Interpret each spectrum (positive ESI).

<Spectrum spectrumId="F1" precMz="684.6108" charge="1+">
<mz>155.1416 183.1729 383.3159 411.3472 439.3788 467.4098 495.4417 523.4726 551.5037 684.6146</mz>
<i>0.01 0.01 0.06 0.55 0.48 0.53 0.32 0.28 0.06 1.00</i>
<label>"" "" "C23H43O4+" "C25H47O4+" "C27H51O4+" "C29H55O4+" "C31H59O4+" "C33H63O4+" "C35H67O4+" "precursor"</label>
</Spectrum>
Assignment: [M+NH4]+ of TG 38:0, C41H78O6 (rule-based lipid annotation). Eluted at 9.1 min.

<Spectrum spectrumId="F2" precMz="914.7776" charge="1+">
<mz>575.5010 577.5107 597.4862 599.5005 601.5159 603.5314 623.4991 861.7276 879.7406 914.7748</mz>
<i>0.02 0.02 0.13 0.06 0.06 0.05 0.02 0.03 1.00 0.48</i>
<label>"" "" "C39H65O4+" "" "" "" "" "" "C57H99O6+ (loss of H2O + NH3)" "precursor"</label>
</Spectrum>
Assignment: Likely formula C57H100O7 ([M+NH4]+, ion C57H104NO7+). Estimated probability 0.98. Eluted at 9.1 min.

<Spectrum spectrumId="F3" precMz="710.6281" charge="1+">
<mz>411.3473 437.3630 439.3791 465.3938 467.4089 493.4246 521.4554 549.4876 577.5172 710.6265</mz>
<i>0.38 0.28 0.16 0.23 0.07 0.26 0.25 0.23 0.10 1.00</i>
<label>"C25H47O4+" "C27H49O4+" "C27H51O4+" "C29H53O4+" "C29H55O4+" "C31H57O4+" "C33H61O4+" "C35H65O4+" "C37H69O4+" "precursor"</label>
</Spectrum>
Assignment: triacylglycerol; TG 40:1; C43H80O6; [M+NH4]+. Eluted at 9.1 min.

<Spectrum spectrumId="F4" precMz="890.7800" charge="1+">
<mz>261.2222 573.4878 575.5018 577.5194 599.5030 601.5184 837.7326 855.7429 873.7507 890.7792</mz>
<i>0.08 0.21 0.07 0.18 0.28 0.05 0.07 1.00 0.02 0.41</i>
<label>"C18H29O+" "C37H65O4+" "C37H67O4+" "C37H69O4+" "" "C39H69O4+" "C55H97O5+ (loss of 2 H2O + NH3)" "C55H99O6+ (loss of H2O + NH3)" "" "precursor"</label>
</Spectrum>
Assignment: Likely formula C55H100O7 ([M+NH4]+, ion C55H104NO7+). Estimated probability 0.99. Eluted at 9.2 min.

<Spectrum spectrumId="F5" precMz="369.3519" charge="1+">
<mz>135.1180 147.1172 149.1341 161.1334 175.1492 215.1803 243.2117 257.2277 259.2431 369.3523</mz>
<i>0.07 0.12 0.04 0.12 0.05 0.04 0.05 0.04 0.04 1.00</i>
<label>"C10H15+" "C11H15+" "" "C12H17+" "C13H19+" "C16H23+" "C18H27+" "C19H29+" "C19H31+" "precursor"</label>
</Spectrum>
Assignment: Composition C27H45+; not identified further. May be an in-source fragment. Estimated probability 1.00. Eluted at 9.2 min.

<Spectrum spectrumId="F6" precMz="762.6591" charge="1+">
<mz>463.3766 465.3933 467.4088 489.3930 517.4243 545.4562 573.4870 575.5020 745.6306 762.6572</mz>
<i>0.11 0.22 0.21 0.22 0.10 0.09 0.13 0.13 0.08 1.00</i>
<label>"C29H51O4+" "C29H53O4+" "C29H55O4+" "C31H53O4+" "C33H57O4+" "C35H61O4+" "C37H65O4+" "C37H67O4+" "" "precursor"</label>
</Spectrum>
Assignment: Level 3: TG 44:3 | C47H84O6 | [M+NH4]+. Eluted at 9.3 min.

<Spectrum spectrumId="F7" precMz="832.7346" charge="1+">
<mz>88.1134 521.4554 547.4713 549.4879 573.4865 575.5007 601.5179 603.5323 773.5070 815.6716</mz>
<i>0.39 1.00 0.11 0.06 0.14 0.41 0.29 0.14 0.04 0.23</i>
<label>"" "C33H61O4+" "C35H63O4+" "C35H65O4+" "C37H65O4+" "" "C39H69O4+" "" "" ""</label>
</Spectrum>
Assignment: Composition C52H98NO6+; not identified further. Estimated probability 0.97. Eluted at 9.3 min.

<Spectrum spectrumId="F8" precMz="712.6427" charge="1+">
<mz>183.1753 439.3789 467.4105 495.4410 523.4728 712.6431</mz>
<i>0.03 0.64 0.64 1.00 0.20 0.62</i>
<label>"" "C27H51O4+" "C29H55O4+" "C31H59O4+" "C33H63O4+" "precursor"</label>
</Spectrum>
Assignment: triacylglycerol; TG 40:0; C43H82O6; [M+NH4]+. Eluted at 9.4 min.

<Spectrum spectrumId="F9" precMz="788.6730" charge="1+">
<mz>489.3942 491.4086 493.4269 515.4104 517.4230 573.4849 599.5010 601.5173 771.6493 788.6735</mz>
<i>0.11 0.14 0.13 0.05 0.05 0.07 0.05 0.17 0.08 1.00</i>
<label>"C31H53O4+" "C31H55O4+" "C31H57O4+" "C33H55O4+" "" "" "" "C39H69O4+" "C49H87O6+ (loss of NH3)" "precursor"</label>
</Spectrum>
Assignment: Lipid: TG 46:4 (C49H86O6, [M+NH4]+). Eluted at 9.4 min.

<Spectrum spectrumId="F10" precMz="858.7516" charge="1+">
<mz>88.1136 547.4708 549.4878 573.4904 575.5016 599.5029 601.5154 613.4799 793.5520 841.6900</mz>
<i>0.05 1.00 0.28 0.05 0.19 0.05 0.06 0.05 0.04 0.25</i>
<label>"" "C35H63O4+" "C35H65O4+" "C37H65O4+" "C37H67O4+" "C39H67O4+" "" "" "" ""</label>
</Spectrum>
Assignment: Lipid: TG 51:4 (C54H96O6, [M+NH4]+). Sum composition; the individual chains are not resolved. Eluted at 9.4 min.

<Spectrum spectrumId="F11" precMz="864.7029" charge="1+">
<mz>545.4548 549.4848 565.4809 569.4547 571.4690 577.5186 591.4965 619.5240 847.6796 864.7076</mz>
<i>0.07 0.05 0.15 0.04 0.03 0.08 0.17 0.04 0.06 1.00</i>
<label>"C35H61O4+" "" "C35H65O5+" "C37H61O4+" "" "C37H69O4+" "C37H67O5+" "" "C55H91O6+ (loss of NH3)" "precursor"</label>
</Spectrum>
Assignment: [M+NH4]+ of TG 52:8, C55H90O6 (rule-based lipid annotation). Eluted at 9.4 min.

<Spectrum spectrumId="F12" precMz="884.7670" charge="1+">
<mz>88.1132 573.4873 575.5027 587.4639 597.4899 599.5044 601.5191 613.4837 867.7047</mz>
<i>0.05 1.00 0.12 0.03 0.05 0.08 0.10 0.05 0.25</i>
<label>"C5H14N+" "C37H65O4+" "C37H67O4+" "" "C39H65O4+" "C39H67O4+" "C39H69O4+" "C39H65O5+" ""</label>
</Spectrum>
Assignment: triacylglycerol; TG 53:5; C56H98O6; [M+NH4]+. Eluted at 9.5 min.

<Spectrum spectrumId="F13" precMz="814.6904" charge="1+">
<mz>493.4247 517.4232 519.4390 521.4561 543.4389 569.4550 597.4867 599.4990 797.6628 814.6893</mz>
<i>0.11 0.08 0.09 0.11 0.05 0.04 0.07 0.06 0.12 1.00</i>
<label>"C31H57O4+" "" "C33H59O4+" "C33H61O4+" "C35H59O4+" "C37H61O4+" "C39H65O4+" "" "C51H89O6+ (loss of NH3)" "precursor"</label>
</Spectrum>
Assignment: triacylglycerol; TG 48:5; C51H88O6; [M+NH4]+. Eluted at 9.5 min.

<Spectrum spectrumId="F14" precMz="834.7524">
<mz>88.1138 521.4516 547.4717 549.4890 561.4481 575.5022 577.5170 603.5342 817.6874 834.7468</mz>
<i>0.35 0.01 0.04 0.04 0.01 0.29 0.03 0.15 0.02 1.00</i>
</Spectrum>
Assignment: Unassigned. Eluted at 9.5 min.

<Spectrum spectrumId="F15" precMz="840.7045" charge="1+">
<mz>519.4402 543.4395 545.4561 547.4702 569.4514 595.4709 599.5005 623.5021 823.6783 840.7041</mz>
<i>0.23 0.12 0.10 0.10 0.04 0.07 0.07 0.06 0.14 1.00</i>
<label>"C33H59O4+" "C35H59O4+" "C35H61O4+" "C35H63O4+" "" "C39H63O4+" "" "C41H67O4+" "C53H91O6+ (loss of NH3)" "precursor"</label>
</Spectrum>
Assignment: [M+NH4]+ of TG 50:6, C53H90O6 (rule-based lipid annotation). Eluted at 9.6 min.

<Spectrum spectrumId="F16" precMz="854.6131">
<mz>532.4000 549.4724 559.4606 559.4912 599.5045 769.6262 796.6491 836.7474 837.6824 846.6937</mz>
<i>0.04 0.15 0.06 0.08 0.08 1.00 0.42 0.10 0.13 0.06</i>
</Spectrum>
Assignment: Unknown. Eluted at 9.6 min.

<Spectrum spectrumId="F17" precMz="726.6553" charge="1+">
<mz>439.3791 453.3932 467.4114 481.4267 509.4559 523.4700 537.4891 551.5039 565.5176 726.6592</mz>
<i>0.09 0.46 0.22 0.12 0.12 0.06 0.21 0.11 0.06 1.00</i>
<label>"C27H51O4+" "C28H53O4+" "C29H55O4+" "C30H57O4+" "C32H61O4+" "" "C34H65O4+" "C35H67O4+" "C36H69O4+" "precursor"</label>
</Spectrum>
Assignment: [M+NH4]+ of TG 41:0, C44H84O6 (rule-based lipid annotation). Eluted at 9.6 min.

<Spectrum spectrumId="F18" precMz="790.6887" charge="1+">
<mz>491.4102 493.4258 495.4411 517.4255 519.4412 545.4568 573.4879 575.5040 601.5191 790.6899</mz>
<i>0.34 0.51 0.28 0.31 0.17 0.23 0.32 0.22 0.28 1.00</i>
<label>"C31H55O4+" "C31H57O4+" "C31H59O4+" "C33H57O4+" "C33H59O4+" "C35H61O4+" "C37H65O4+" "C37H67O4+" "C39H69O4+" "precursor"</label>
</Spectrum>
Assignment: [M+NH4]+ of TG 46:3, C49H88O6 (rule-based lipid annotation). Eluted at 9.6 min.

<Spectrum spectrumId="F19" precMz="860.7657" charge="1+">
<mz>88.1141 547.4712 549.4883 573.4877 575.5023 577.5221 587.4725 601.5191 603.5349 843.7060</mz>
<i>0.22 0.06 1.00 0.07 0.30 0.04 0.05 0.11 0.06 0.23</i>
<label>"" "C35H63O4+" "C35H65O4+" "C37H65O4+" "C37H67O4+" "" "" "C39H69O4+" "C39H71O4+" ""</label>
</Spectrum>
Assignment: Composition C54H102NO6+; not identified further. Estimated probability 0.95. Eluted at 9.6 min.

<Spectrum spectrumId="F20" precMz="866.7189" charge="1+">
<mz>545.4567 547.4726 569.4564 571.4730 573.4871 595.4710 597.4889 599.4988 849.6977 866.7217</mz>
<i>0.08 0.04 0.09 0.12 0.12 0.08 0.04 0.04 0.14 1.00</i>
<label>"C35H61O4+" "C35H63O4+" "C37H61O4+" "C37H63O4+" "C37H65O4+" "C39H63O4+" "C39H65O4+" "" "C55H93O6+ (loss of NH3)" "precursor"</label>
</Spectrum>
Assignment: triacylglycerol; TG 52:7; C55H92O6; [M+NH4]+. Eluted at 9.6 min.

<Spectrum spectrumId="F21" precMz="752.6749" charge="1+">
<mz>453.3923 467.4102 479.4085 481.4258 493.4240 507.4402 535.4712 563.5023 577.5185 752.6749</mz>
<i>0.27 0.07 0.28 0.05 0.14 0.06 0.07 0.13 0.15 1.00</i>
<label>"C28H53O4+" "C29H55O4+" "C30H55O4+" "C30H57O4+" "C31H57O4+" "C32H59O4+" "C34H63O4+" "C36H67O4+" "C37H69O4+" "precursor"</label>
</Spectrum>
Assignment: [M+NH4]+ of TG 43:1, C46H86O6 (rule-based lipid annotation). Eluted at 9.6 min.

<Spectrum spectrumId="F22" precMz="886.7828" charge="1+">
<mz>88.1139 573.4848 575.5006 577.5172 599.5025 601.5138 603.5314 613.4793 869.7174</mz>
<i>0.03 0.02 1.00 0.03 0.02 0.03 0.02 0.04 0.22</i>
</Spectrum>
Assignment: Lipid: TG 53:4 (C56H100O6, [M+NH4]+). Eluted at 9.7 min.

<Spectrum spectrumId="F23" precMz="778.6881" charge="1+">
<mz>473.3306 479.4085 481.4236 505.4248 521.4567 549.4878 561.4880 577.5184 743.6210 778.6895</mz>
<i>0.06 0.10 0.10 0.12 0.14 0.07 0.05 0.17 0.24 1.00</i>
<label>"" "C30H55O4+" "C30H57O4+" "C32H57O4+" "C33H61O4+" "C35H65O4+" "C36H65O4+" "C37H69O4+" "" "precursor"</label>
</Spectrum>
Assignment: triacylglycerol; TG 45:2; C48H88O6; [M+NH4]+. Eluted at 9.7 min.

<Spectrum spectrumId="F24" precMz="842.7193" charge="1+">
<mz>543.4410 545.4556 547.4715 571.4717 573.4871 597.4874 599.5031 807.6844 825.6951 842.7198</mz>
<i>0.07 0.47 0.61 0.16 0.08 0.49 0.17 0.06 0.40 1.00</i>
<label>"C35H59O4+" "C35H61O4+" "C35H63O4+" "C37H63O4+" "C37H65O4+" "C39H65O4+" "C39H67O4+" "C53H91O5+ (loss of H2O + NH3)" "C53H93O6+ (loss of NH3)" "precursor"</label>
</Spectrum>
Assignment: Lipid: TG 50:5 (C53H92O6, [M+NH4]+). Eluted at 9.7 min.

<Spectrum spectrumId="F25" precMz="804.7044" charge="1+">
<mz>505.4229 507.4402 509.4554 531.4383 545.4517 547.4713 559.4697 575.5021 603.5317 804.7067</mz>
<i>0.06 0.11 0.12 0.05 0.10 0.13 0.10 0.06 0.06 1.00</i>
<label>"" "C32H59O4+" "C32H61O4+" "" "" "C35H63O4+" "" "C37H67O4+" "" "precursor"</label>
</Spectrum>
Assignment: Composition C50H94NO6+; not identified further. Estimated probability 0.98. Eluted at 9.8 min.

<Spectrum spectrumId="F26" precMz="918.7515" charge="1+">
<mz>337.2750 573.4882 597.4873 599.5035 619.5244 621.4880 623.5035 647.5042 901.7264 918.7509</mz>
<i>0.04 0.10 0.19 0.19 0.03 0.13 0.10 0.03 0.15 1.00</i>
<label>"C21H37O3+" "C37H65O4+" "C39H65O4+" "C39H67O4+" "" "C41H65O4+" "C41H67O4+" "C43H67O4+" "C59H97O6+ (loss of NH3)" "precursor"</label>
</Spectrum>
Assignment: triacylglycerol; TG 56:9; C59H96O6; [M+NH4]+. Only the total of carbons and double bonds is known. Eluted at 9.8 min.

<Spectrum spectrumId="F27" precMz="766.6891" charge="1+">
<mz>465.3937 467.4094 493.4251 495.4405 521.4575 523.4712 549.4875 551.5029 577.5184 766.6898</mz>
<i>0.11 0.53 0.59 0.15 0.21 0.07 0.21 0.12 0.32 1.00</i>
<label>"C29H53O4+" "C29H55O4+" "C31H57O4+" "C31H59O4+" "C33H61O4+" "C33H63O4+" "C35H65O4+" "C35H67O4+" "C37H69O4+" "precursor"</label>
</Spectrum>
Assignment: triacylglycerol; TG 44:1; C47H88O6; [M+NH4]+. Eluted at 9.8 min.

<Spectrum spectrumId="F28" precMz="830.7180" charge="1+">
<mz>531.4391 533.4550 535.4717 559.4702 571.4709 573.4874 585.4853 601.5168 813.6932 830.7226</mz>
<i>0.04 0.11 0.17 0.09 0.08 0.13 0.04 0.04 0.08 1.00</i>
<label>"C34H59O4+" "C34H61O4+" "C34H63O4+" "C36H63O4+" "C37H63O4+" "C37H65O4+" "" "" "" "precursor"</label>
</Spectrum>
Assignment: [M+NH4]+ of TG 49:4, C52H92O6 (rule-based lipid annotation). Eluted at 9.8 min.

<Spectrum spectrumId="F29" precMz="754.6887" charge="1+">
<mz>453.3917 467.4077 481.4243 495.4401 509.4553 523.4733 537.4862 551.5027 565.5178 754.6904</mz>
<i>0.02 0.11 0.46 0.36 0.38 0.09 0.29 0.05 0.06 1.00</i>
<label>"" "" "C30H57O4+" "C31H59O4+" "C32H61O4+" "C33H63O4+" "C34H65O4+" "C35H67O4+" "C36H69O4+" "precursor"</label>
</Spectrum>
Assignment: triacylglycerol; TG 43:0; C46H88O6; [M+NH4]+. Eluted at 9.9 min.

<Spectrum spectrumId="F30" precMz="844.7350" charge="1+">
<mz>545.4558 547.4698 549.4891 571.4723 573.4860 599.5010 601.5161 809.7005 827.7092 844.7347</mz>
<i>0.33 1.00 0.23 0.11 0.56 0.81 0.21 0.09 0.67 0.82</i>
<label>"C35H61O4+" "" "C35H65O4+" "C37H63O4+" "C37H65O4+" "" "" "C53H93O5+ (loss of H2O + NH3)" "" "precursor"</label>
</Spectrum>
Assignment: Lipid: TG 50:4 (C53H94O6, [M+NH4]+). Eluted at 9.9 min.

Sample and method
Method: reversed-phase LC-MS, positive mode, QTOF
Run type: pooled QC
Title: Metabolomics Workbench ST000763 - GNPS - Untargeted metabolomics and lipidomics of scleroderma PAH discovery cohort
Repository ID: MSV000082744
